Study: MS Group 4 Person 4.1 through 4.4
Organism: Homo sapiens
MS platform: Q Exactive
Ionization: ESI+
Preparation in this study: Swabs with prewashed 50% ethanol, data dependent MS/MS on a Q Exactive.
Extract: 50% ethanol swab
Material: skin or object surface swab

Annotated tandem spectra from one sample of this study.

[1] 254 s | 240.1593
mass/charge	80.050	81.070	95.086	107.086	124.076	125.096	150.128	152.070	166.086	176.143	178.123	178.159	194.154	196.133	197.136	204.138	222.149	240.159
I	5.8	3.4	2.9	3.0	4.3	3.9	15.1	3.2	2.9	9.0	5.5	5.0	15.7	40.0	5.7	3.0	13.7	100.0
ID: Likely formula C13H21NO3 ([M+H]+, ion C13H22NO3+). Estimated probability 0.91.
Annotated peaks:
- 80.050 C5H6N+ loss of C8H16O3
- 81.070 C6H9+ loss of C7H13NO3
- 95.086 C7H11+ loss of C6H11NO3
- 107.086 C8H11+ loss of C5H11NO3
- 124.076 C7H10NO+ loss of C6H12O2
- 125.096 C8H13O+ loss of C5H9NO2
- 150.128 C10H16N+ loss of C3H6O3
- 152.070 C8H10NO2+ loss of C5H12O
- 166.086 C9H12NO2+ loss of C4H10O
- 176.143 C12H18N+ loss of CH2O2 + H2O
- 178.123 C11H16NO+ loss of C2H6O2
- 178.159 C12H20N+ loss of CH2O3
- 194.154 C12H20NO+ loss of CH2O2
- 196.133 C11H18NO2+ loss of C2H4O
- 204.138 C13H18NO+ loss of 2 H2O
- 222.149 C13H20NO2+ loss of H2O
- 240.159 C13H22NO3+ precursor

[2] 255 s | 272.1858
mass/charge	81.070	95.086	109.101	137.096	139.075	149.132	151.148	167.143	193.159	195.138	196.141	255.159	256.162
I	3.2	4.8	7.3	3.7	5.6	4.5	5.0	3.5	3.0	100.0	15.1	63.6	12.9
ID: Composition C14H26NO4+; not identified further. Estimated probability 1.00.
Annotated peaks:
- 95.086 C7H11+ loss of C7H15NO4
- 109.101 C8H13+ loss of C6H13NO4
- 139.075 C8H11O2+ loss of C6H15NO2
- 149.132 C11H17+ loss of C3H9NO4
- 151.148 C11H19+ loss of C3H7NO4
- 195.138 C12H19O2+ loss of C2H7NO2
- 255.159 C14H23O4+ loss of NH3

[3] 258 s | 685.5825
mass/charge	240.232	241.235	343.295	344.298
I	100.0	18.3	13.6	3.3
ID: Composition C38H77N4O6+; not identified further. Estimated probability 0.97.
Chance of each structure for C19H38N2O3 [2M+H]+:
- Lauramidopropyl betaine, CCCCCCCCCCCC(=O)NCCC[N+](C)(C)CC(=O)[O-]: 0.30
- none of these: 0.70
Annotated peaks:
- 240.232 C15H30NO+
- 343.295 C19H39N2O3+

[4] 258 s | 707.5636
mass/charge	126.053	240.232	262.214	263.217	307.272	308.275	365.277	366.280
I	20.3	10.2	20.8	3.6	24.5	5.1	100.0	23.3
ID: Composition C38H76N4NaO6+; not identified further. Likely class: Carboxylic acids and derivatives. Estimated probability 0.98.
Annotated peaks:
- 126.053 C4H9NNaO2+
- 240.232 C15H30NO+

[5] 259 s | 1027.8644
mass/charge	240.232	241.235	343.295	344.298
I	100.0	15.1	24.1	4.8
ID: Unassigned.

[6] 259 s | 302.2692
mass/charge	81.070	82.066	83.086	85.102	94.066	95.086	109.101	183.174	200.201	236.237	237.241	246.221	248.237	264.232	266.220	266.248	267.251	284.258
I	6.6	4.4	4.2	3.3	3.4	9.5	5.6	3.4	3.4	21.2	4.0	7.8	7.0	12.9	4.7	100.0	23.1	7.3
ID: Likely formula C17H35NO3 ([M+H]+, ion C17H36NO3+). Estimated probability 0.98.
Annotated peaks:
- 81.070 C6H9+
- 82.066 C5H8N+
- 83.086 C6H11+
- 95.086 C7H11+
- 109.101 C8H13+ loss of C9H23NO3
- 236.237 C16H30N+ loss of CH6O3
- 248.237 C17H30N+ loss of 3 H2O
- 266.248 C17H32NO+ loss of 2 H2O
- 284.258 C17H34NO2+ loss of H2O

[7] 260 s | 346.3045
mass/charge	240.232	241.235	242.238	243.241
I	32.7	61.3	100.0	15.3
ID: Unassigned.

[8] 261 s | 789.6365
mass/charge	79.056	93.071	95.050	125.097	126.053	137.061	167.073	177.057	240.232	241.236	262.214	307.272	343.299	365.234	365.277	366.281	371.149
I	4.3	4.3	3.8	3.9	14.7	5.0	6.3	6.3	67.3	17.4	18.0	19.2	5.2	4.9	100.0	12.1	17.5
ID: No confident match or formula.

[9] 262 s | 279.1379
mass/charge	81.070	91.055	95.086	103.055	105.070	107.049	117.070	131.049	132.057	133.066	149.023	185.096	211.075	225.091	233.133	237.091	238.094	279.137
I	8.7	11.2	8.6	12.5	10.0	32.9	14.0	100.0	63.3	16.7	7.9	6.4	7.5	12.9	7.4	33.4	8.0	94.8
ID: Best ion formula, uncertain: C19H19O2+. Estimated probability 0.68.
Annotated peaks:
- 81.070 C6H9+ loss of C13H10O2
- 91.055 C7H7+ loss of C12H12O2
- 95.086 C7H11+ loss of C12H8O2
- 103.055 C8H7+ loss of C11H12O2
- 105.070 C8H9+ loss of C11H10O2
- 107.049 C7H7O+ loss of C12H12O
- 117.070 C9H9+ loss of C10H10O2
- 131.049 C9H7O+ loss of C10H12O
- 132.057 C9H8O+•
- 133.066 C9H9O+ loss of C10H10O
- 185.096 C13H13O+ loss of C6H6O
- 211.075 C14H11O2+ loss of C5H8
- 225.091 C15H13O2+ loss of C4H6
- 233.133 C18H17+ loss of CH2O2
- 237.091 C16H13O2+ loss of C3H6
- 279.137 C19H19O2+ precursor

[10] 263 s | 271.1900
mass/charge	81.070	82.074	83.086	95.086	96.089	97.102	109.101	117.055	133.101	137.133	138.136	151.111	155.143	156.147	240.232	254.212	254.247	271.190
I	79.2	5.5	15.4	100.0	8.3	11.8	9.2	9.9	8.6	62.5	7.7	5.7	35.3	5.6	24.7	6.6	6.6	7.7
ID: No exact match. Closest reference: FA 12:1;O ([M+H]+ 215.1642), shifted by +56.0262 (+C3H4O). (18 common, 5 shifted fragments) Ion C15H27O4+, neutral C15H26O4. The link is tentative.
Annotated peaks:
- 81.070 C6H9+ loss of C9H18O4
- 83.086 C6H11+ loss of C9H16O4
- 95.086 C7H11+ loss of C8H16O4
- 97.102 C7H13+ loss of C8H14O4
- 109.101 C8H13+ loss of C7H14O4
- 133.101 C10H13+ loss of C5H14O4
- 137.133 C10H17+ loss of C5H10O4
- 151.111 C10H15O+ loss of C5H12O3
- 155.143 C10H19O+ loss of C5H8O3
- 271.190 C15H27O4+ precursor

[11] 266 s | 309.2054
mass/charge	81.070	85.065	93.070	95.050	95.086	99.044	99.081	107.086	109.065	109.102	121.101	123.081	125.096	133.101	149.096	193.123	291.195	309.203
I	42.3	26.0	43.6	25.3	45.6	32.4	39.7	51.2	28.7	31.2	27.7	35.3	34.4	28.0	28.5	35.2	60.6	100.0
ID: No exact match. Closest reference: FA 18:3;O2 ([M+H-H2O]+ 293.2111), shifted by +15.9949 (+O). 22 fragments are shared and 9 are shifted. That gives C18H29O4+. Treat the relationship as a lead only.
Annotated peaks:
- 81.070 C6H9+
- 85.065 C5H9O+
- 93.070 C7H9+
- 95.050 C6H7O+
- 95.086 C7H11+
- 99.044 C5H7O2+
- 99.081 C6H11O+
- 107.086 C8H11+
- 109.065 C7H9O+
- 109.102 C8H13+
- 121.101 C9H13+ loss of C9H16O4
- 123.081 C8H11O+ loss of C10H18O3
- 125.096 C8H13O+ loss of C10H16O3
- 133.101 C10H13+ loss of C8H16O4
- 149.096 C10H13O+ loss of C8H16O3
- 193.123 C12H17O2+ loss of C6H12O2
- 291.195 C18H27O3+ loss of H2O
- 309.203 C18H29O4+ precursor

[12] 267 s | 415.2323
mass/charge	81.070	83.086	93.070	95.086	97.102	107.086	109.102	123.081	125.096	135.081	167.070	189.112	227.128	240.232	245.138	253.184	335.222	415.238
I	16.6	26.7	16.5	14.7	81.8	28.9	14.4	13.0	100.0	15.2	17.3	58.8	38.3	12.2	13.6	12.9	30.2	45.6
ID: Composition C21H35O8+; not identified further. Estimated probability 0.94.
Annotated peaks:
- 81.070 C6H9+
- 83.086 C6H11+
- 93.070 C7H9+
- 95.086 C7H11+
- 97.102 C7H13+
- 107.086 C8H11+
- 109.102 C8H13+
- 123.081 C8H11O+
- 125.096 C8H13O+
- 135.081 C9H11O+
- 167.070 C9H11O3+
- 189.112 C9H17O4+
- 227.128 C12H19O4+ loss of C9H16O4
- 245.138 C12H21O5+ loss of C9H14O3
- 335.222 C20H31O4+ loss of CH4O4
- 415.238 C21H35O8+ precursor

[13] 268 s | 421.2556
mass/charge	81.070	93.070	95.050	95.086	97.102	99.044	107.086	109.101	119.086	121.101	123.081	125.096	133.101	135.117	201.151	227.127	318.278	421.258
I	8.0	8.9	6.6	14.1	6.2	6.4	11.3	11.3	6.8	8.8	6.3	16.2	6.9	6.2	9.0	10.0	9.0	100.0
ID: Composition C24H37O6+; not identified further. Estimated probability 0.96.
Annotated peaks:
- 81.070 C6H9+
- 93.070 C7H9+
- 95.050 C6H7O+
- 95.086 C7H11+
- 97.102 C7H13+
- 99.044 C5H7O2+
- 107.086 C8H11+
- 109.101 C8H13+
- 119.086 C9H11+
- 121.101 C9H13+
- 123.081 C8H11O+
- 125.096 C8H13O+
- 133.101 C10H13+
- 135.117 C10H15+
- 227.127 C12H19O4+ loss of C12H18O2
- 421.258 C24H37O6+ precursor

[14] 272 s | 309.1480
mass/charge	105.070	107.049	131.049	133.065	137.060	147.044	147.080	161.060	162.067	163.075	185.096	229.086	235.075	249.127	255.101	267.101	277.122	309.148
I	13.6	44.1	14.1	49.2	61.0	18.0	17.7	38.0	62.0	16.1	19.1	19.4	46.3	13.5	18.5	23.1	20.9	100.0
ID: Composition C20H21O3+; not identified further. Estimated probability 0.98.
Annotated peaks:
- 105.070 C8H9+
- 107.049 C7H7O+
- 131.049 C9H7O+ loss of C11H14O2
- 133.065 C9H9O+ loss of C11H12O2
- 137.060 C8H9O2+ loss of C12H12O
- 147.044 C9H7O2+ loss of C11H14O
- 147.080 C10H11O+ loss of C10H10O2
- 161.060 C10H9O2+ loss of C10H12O
- 162.067 C10H10O2+•
- 163.075 C10H11O2+ loss of C10H10O
- 185.096 C13H13O+ loss of C7H8O2
- 229.086 C14H13O3+ loss of C6H8
- 235.075 C16H11O2+ loss of C4H10O
- 249.127 C18H17O+ loss of C2H4O2
- 255.101 C16H15O3+ loss of C4H6
- 267.101 C17H15O3+ loss of C3H6
- 277.122 C19H17O2+ loss of CH4O
- 309.148 C20H21O3+ precursor

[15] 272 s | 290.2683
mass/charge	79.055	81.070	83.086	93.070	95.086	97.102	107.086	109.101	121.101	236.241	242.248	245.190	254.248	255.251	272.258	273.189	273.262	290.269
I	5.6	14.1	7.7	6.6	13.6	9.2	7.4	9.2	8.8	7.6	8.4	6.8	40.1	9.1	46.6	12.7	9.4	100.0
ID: Best ion formula, uncertain: C16H36NO3+. Estimated probability 0.59.
Annotated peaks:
- 79.055 C6H7+
- 81.070 C6H9+
- 83.086 C6H11+
- 93.070 C7H9+ loss of C9H27NO3
- 95.086 C7H11+ loss of C9H25NO3
- 97.102 C7H13+ loss of C9H23NO3
- 107.086 C8H11+ loss of C8H25NO3
- 109.101 C8H13+ loss of C8H23NO3
- 121.101 C9H13+ loss of C7H23NO3
- 242.248 C15H32NO+ loss of CH4O2
- 254.248 C16H32NO+ loss of 2 H2O
- 272.258 C16H34NO2+ loss of H2O
- 290.269 C16H36NO3+ precursor

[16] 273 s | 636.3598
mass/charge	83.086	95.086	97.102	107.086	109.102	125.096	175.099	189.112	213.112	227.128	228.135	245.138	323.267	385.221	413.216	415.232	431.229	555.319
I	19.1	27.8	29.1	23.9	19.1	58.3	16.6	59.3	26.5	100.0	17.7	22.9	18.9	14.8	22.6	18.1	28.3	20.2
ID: Likely formula C30H50O13 ([M+NH4]+, ion C30H54NO13+). Estimated probability 0.95.
Annotated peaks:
- 83.086 C6H11+
- 95.086 C7H11+
- 97.102 C7H13+
- 107.086 C8H11+
- 109.102 C8H13+
- 125.096 C8H13O+
- 175.099 C11H13NO+•
- 189.112 C9H17O4+
- 213.112 C11H17O4+
- 227.128 C12H19O4+
- 245.138 C12H21O5+
- 385.221 C20H33O7+
- 413.216 C21H33O8+
- 415.232 C21H35O8+
- 431.229 C21H35O9+
- 555.319 C29H47O10+ loss of CH7NO3

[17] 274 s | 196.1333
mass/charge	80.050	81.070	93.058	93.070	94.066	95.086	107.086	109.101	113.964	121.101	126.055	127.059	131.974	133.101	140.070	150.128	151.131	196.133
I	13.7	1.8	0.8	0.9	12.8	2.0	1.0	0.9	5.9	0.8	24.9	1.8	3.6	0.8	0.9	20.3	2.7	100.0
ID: Composition C11H18NO2+; not identified further. Estimated probability 0.99.
Annotated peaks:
- 80.050 C5H6N+ loss of C6H12O2
- 81.070 C6H9+ loss of C5H9NO2
- 94.066 C6H8N+ loss of C5H10O2
- 95.086 C7H11+ loss of C4H7NO2
- 126.055 C6H8NO2+ loss of C5H10
- 150.128 C10H16N+ loss of CH2O2
- 196.133 C11H18NO2+ precursor

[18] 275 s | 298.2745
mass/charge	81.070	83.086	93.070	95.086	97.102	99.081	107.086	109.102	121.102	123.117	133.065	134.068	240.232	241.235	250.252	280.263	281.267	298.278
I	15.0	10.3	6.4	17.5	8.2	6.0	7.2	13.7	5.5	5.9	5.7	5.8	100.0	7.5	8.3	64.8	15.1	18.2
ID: Composition C18H36NO2+; not identified further. Estimated probability 1.00.
Annotated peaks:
- 81.070 C6H9+
- 83.086 C6H11+
- 93.070 C7H9+
- 95.086 C7H11+
- 97.102 C7H13+
- 99.081 C6H11O+ loss of C12H25NO
- 107.086 C8H11+ loss of C10H25NO2
- 109.102 C8H13+ loss of C10H23NO2
- 121.102 C9H13+ loss of C9H23NO2
- 123.117 C9H15+ loss of C9H21NO2
- 240.232 C15H30NO+ loss of C3H6O
- 250.252 C17H32N+ loss of CH4O2
- 280.263 C18H34NO+ loss of H2O

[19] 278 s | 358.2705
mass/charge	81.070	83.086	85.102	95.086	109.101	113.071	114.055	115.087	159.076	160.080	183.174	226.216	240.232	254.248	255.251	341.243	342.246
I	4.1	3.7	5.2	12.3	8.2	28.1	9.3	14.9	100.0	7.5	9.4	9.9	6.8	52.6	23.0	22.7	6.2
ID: Likely formula C18H35N3O4 ([M+H]+, ion C18H36N3O4+). Likely class: Carboxylic acids and derivatives. Estimated probability 0.88.
Annotated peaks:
- 81.070 C6H9+
- 85.102 C6H13+
- 95.086 C7H11+
- 109.101 C8H13+
- 113.071 C5H9N2O+
- 114.055 C5H8NO2+
- 115.087 C5H11N2O+
- 159.076 C6H11N2O3+ loss of C12H25NO
- 183.174 C12H23O+ loss of C6H13N3O3
- 226.216 C14H28NO+ loss of C4H8N2O3
- 240.232 C15H30NO+ loss of C3H6N2O3
- 254.248 C16H32NO+ loss of C2H4N2O3
- 341.243 C18H33N2O4+ loss of NH3

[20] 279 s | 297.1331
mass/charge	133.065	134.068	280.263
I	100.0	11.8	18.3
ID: Composition C15H21O6+; not identified further. Estimated probability 0.97.
Annotated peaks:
- 133.065 C9H9O+ loss of C6H12O5

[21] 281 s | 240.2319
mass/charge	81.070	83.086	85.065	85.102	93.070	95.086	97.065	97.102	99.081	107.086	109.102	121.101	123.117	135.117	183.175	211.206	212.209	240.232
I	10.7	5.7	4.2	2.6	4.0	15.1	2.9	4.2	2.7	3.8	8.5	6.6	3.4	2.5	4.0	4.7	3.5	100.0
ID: Composition C15H30NO+; not identified further. Possibly formed in the source. Estimated probability 0.99.
Annotated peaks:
- 81.070 C6H9+ loss of C9H21NO
- 83.086 C6H11+ loss of C9H19NO
- 85.065 C5H9O+ loss of C10H21N
- 85.102 C6H13+ loss of C9H17NO
- 93.070 C7H9+ loss of C8H21NO
- 95.086 C7H11+ loss of C8H19NO
- 97.065 C6H9O+ loss of C9H21N
- 97.102 C7H13+ loss of C8H17NO
- 99.081 C6H11O+ loss of C9H19N
- 107.086 C8H11+ loss of C7H19NO
- 109.102 C8H13+ loss of C7H17NO
- 121.101 C9H13+ loss of C6H17NO
- 123.117 C9H15+ loss of C6H15NO
- 183.175 C12H23O+ loss of C3H7N
- 211.206 C14H27O+ loss of CH3N
- 240.232 C15H30NO+ precursor

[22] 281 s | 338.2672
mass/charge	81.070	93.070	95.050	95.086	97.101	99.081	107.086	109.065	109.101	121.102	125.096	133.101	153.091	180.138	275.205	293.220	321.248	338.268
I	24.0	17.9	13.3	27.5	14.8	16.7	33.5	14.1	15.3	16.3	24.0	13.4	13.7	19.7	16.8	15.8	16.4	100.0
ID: Composition C18H37NNaO3+; not identified further. Another ion of the same compound would help confirm this. Estimated probability 0.90.
Annotated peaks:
- 81.070 C6H9+
- 93.070 C7H9+
- 95.050 C6H7O+
- 95.086 C7H11+
- 97.101 C7H13+
- 99.081 C6H11O+
- 107.086 C8H11+
- 109.065 C7H9O+
- 109.101 C8H13+
- 121.102 C9H13+
- 125.096 C8H13O+
- 133.101 C10H13+
- 153.091 C9H13O2+ loss of C9H24NNaO
- 180.138 C11H18NO+ loss of C7H19NaO2
- 338.268 C18H37NNaO3+ precursor

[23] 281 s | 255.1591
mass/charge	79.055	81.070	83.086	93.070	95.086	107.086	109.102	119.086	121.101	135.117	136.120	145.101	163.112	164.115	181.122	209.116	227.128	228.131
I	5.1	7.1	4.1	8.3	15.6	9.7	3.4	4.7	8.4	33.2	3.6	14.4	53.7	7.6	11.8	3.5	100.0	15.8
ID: Likely formula C14H22O4 ([M+H]+, ion C14H23O4+). Estimated probability 1.00.
Annotated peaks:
- 79.055 C6H7+ loss of C8H16O4
- 81.070 C6H9+ loss of C8H14O4
- 83.086 C6H11+ loss of C8H12O4
- 93.070 C7H9+ loss of C7H14O4
- 95.086 C7H11+ loss of C7H12O4
- 107.086 C8H11+ loss of C6H12O4
- 119.086 C9H11+ loss of C5H12O4
- 121.101 C9H13+ loss of C5H10O4
- 135.117 C10H15+ loss of C4H8O4
- 145.101 C11H13+ loss of C3H10O4
- 163.112 C11H15O+ loss of C3H8O3
- 181.122 C11H17O2+ loss of C3H6O2
- 227.128 C12H19O4+ loss of C2H4

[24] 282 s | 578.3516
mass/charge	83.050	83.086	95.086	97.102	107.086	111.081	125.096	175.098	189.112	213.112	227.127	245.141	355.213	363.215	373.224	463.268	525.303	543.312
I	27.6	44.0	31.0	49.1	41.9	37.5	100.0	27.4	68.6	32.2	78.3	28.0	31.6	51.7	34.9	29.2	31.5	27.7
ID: Composition C28H52NO11+; not identified further. Likely class: Glycerolipids. Estimated probability 0.99.
Annotated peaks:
- 83.050 C5H7O+
- 83.086 C6H11+
- 95.086 C7H11+
- 97.102 C7H13+
- 107.086 C8H11+
- 111.081 C7H11O+
- 125.096 C8H13O+
- 189.112 C9H17O4+
- 213.112 C11H17O4+
- 227.127 C12H19O4+
- 245.141 C15H19NO2+•
- 355.213 C19H31O6+
- 373.224 C19H33O7+
- 463.268 C26H39O7+ loss of C2H13NO4

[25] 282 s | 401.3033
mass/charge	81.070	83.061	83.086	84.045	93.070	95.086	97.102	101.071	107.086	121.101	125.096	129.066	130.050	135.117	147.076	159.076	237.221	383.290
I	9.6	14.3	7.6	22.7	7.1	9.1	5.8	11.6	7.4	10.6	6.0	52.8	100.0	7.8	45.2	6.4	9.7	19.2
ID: Likely formula C21H40N2O5 ([M+H]+, ion C21H41N2O5+). Likely class: Carboxylic acids and derivatives. Estimated probability 0.96.
Chance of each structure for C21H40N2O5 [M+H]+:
- CCCCCCCCC(O)CCCCCCC(=O)NC(CCC(N)=O)C(=O)O (in silico): 0.09
- 3-hydroxyhexadecanoyl glutamine, CCCCCCCCCCCCCC(O)CC(=O)NC(CCC(N)=O)C(=O)O (in silico): 0.07
- NC(=O)CCC(NC(=O)CCCCCCCCCCCCCCCO)C(=O)O (in silico): 0.05
- none of these: 0.79
Annotated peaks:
- 81.070 C6H9+
- 83.061 C4H7N2+
- 83.086 C6H11+
- 84.045 C4H6NO+
- 93.070 C7H9+
- 95.086 C7H11+
- 97.102 C7H13+
- 101.071 C4H9N2O+
- 107.086 C8H11+
- 121.101 C9H13+
- 125.096 C8H13O+
- 129.066 C5H9N2O2+
- 130.050 C5H8NO3+
- 135.117 C10H15+
- 147.076 C5H11N2O3+
- 159.076 C6H11N2O3+
- 237.221 C16H29O+ loss of C5H12N2O4
- 383.290 C21H39N2O4+ loss of H2O

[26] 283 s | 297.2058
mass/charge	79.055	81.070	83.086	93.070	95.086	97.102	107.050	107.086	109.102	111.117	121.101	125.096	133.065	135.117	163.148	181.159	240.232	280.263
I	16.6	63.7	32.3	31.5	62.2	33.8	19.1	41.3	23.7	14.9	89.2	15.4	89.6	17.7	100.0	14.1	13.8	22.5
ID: Composition C17H29O4+; not identified further. Estimated probability 0.97.
Annotated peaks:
- 79.055 C6H7+
- 81.070 C6H9+
- 83.086 C6H11+
- 93.070 C7H9+
- 95.086 C7H11+
- 97.102 C7H13+
- 107.050 C7H7O+ loss of C10H22O3
- 107.086 C8H11+ loss of C9H18O4
- 109.102 C8H13+ loss of C9H16O4
- 111.117 C8H15+ loss of C9H14O4
- 121.101 C9H13+ loss of C8H16O4
- 125.096 C8H13O+ loss of C9H16O3
- 133.065 C9H9O+ loss of C8H20O3
- 135.117 C10H15+ loss of C7H14O4
- 163.148 C12H19+ loss of C5H10O4
- 181.159 C12H21O+ loss of C5H8O3

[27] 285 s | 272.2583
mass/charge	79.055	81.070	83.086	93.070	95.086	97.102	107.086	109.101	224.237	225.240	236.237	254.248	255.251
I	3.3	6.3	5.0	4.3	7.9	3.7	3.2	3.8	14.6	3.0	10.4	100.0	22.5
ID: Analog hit: SPB 18:1;O2 | [M+H]+ | delta -28.0313 | -C2H4. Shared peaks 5, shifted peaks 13. Ion C16H34NO2+, neutral C16H33NO2. Treat the relationship as a lead only.
Annotated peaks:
- 79.055 C6H7+ loss of C10H27NO2
- 81.070 C6H9+ loss of C10H25NO2
- 83.086 C6H11+ loss of C10H23NO2
- 93.070 C7H9+ loss of C9H25NO2
- 95.086 C7H11+ loss of C9H23NO2
- 97.102 C7H13+ loss of C9H21NO2
- 107.086 C8H11+ loss of C8H23NO2
- 109.101 C8H13+ loss of C8H21NO2
- 224.237 C15H30N+ loss of CH4O2
- 236.237 C16H30N+ loss of 2 H2O
- 254.248 C16H32NO+ loss of H2O

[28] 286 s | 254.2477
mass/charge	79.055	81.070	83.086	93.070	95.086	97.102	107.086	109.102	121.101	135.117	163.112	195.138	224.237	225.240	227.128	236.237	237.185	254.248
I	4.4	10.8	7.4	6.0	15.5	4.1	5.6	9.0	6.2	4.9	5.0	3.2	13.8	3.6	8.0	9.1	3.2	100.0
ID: Composition C16H32NO+; not identified further. Estimated probability 0.99. Possibly an in-source product of 27.
Annotated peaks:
- 79.055 C6H7+ loss of C10H25NO
- 81.070 C6H9+ loss of C10H23NO
- 83.086 C6H11+ loss of C10H21NO
- 93.070 C7H9+ loss of C9H23NO
- 95.086 C7H11+ loss of C9H21NO
- 97.102 C7H13+ loss of C9H19NO
- 107.086 C8H11+ loss of C8H21NO
- 109.102 C8H13+ loss of C8H19NO
- 121.101 C9H13+ loss of C7H19NO
- 135.117 C10H15+ loss of C6H17NO
- 224.237 C15H30N+ loss of CH2O
- 236.237 C16H30N+ loss of H2O
- 254.248 C16H32NO+ precursor

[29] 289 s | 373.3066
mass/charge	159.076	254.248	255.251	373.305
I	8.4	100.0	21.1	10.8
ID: Likely formula C20H40N2O4 ([M+H]+, ion C20H41N2O4+). Likely class: Carboxylic acids and derivatives. Estimated probability 0.96.
Chance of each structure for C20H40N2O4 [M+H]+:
- CCCCCCCCCCCCCC(=O)NCCN(CCO)CC(=O)O: 0.51
- none of these: 0.49
Annotated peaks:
- 159.076 C6H11N2O3+
- 254.248 C16H32NO+ loss of C4H9NO3
- 373.305 C20H41N2O4+ precursor
